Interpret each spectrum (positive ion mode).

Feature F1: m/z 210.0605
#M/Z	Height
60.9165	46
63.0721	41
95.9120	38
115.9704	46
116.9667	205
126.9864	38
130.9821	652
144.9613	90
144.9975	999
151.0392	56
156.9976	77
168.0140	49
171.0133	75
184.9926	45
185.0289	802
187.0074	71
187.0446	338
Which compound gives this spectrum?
Unassigned. Collision energy 30.

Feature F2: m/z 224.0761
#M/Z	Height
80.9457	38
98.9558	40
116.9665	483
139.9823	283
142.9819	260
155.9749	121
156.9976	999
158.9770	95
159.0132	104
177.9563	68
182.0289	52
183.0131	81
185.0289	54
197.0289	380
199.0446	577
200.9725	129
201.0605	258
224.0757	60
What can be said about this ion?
Not annotated. Collision energy 30.

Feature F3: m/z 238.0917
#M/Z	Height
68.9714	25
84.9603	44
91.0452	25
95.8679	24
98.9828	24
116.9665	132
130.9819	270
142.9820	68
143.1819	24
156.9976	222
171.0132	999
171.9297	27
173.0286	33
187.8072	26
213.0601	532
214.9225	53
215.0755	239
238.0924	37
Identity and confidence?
Not annotated. Collision energy 30.

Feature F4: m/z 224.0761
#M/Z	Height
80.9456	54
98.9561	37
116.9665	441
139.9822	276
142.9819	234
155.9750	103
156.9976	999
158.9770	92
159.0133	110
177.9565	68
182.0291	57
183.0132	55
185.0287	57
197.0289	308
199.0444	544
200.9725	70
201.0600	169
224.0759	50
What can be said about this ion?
No confident match or formula. Collision energy 30.

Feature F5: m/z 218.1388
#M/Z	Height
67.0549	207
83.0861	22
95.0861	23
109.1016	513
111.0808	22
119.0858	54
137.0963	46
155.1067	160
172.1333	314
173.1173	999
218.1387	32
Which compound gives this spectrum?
The ion is C10H20NO4+. Collision energy 30.
Peak assignments: 67.0549 C5H7+; 109.1016 C8H13+; 119.0858 C9H11+; 137.0963 C9H13O+; 155.1067 C9H15O2+; 172.1333 C9H18NO2+; 173.1173 C9H17O3+; 218.1387 C10H20NO4+ (precursor)

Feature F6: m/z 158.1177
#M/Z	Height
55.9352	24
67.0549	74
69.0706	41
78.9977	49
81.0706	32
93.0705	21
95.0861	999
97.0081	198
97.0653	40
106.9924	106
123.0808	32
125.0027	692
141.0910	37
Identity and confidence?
The ion is C8H16NO2+. Collision energy 30.
Peak assignments: 67.0549 C5H7+; 69.0706 C5H9+; 95.0861 C7H11+

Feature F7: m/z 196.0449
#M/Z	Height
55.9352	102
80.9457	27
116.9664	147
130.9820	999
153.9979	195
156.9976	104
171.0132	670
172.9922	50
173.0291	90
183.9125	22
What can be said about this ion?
Unassigned. Collision energy 30.

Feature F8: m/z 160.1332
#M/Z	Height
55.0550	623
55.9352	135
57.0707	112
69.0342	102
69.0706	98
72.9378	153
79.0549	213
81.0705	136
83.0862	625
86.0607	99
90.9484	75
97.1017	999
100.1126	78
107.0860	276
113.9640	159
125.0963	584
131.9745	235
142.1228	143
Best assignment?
The ion is C8H18NO2+. Collision energy 30.
Peak assignments: 55.0550 C4H7+; 57.0707 C4H9+; 69.0342 C4H5O+; 69.0706 C5H9+; 79.0549 C6H7+; 81.0705 C6H9+; 83.0862 C6H11+; 86.0607 C4H8NO+; 97.1017 C7H13+; 100.1126 C6H14N+; 107.0860 C8H11+; 125.0963 C8H13O+; 142.1228 C8H16NO+

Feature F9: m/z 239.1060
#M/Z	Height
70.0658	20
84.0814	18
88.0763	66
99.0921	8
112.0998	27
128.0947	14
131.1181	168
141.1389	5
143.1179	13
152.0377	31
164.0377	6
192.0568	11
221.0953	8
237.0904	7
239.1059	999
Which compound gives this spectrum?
[M+H]+ of 4-(2-Hydroxyethyl)-1-piperazineethanesulfonic acid (C8H18N2O4S); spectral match. O=S(=O)(O)CCN1CCN(CCO)CC1. Compound class: Organoheterocyclic compounds / Diazinanes. Collision energy 30.
Peak assignments: 70.0658 C4H8N+; 84.0814 C5H10N+; 88.0763 C4H10NO+; 99.0921 C5H11N2+; 131.1181 C6H15N2O+; 143.1179 C7H15N2O+; 152.0377 C4H10NO3S+; 164.0377 C5H10NO3S+; 221.0953 C8H17N2O3S+; 239.1059 C8H19N2O4S+ (precursor)

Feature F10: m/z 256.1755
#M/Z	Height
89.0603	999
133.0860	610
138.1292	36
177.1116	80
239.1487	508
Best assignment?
C10H22O6, seen as [M+NH4]+; assigned to pentaethylene glycol, OCCOCCOCCOCCOCCO. Class: Organooxygen compounds. Collision energy 30.
Ranked candidates for C10H22O6 [M+NH4]+: pentaethylene glycol, OCCOCCOCCOCCOCCO 91%; not listed 9%
Peak assignments: 89.0603 C4H9O2+; 133.0860 C6H13O3+

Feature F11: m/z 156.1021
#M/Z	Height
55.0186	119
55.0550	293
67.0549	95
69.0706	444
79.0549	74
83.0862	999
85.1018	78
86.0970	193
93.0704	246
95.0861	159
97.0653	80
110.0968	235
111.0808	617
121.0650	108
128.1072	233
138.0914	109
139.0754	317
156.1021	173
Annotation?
The ion is C8H14NO2+. Collision energy 30.
Peak assignments: 55.0186 C3H3O+; 55.0550 C4H7+; 67.0549 C5H7+; 69.0706 C5H9+; 79.0549 C6H7+; 83.0862 C6H11+; 85.1018 C6H13+; 86.0970 C5H12N+; 93.0704 C7H9+; 95.0861 C7H11+; 97.0653 C6H9O+; 110.0968 C7H12N+; 111.0808 C7H11O+; 121.0650 C8H9O+; 128.1072 C7H14NO+; 138.0914 C8H12NO+; 139.0754 C8H11O2+; 156.1021 C8H14NO2+ (precursor)

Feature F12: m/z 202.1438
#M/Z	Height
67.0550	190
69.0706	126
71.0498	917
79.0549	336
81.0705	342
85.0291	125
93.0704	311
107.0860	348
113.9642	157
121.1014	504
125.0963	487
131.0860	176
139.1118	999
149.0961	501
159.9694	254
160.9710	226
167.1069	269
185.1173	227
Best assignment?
Ion C10H20NO3+, likely [M+NH4]+ of C10H16O3; structure open. Collision energy 30.
Peak assignments: 67.0550 C5H7+; 69.0706 C5H9+; 71.0498 C4H7O+; 79.0549 C6H7+; 81.0705 C6H9+; 85.0291 C4H5O2+; 93.0704 C7H9+; 107.0860 C8H11+; 121.1014 C9H13+; 125.0963 C8H13O+; 131.0860 C10H11+; 139.1118 C9H15O+; 149.0961 C10H13O+; 167.1069 C10H15O2+; 185.1173 C10H17O3+
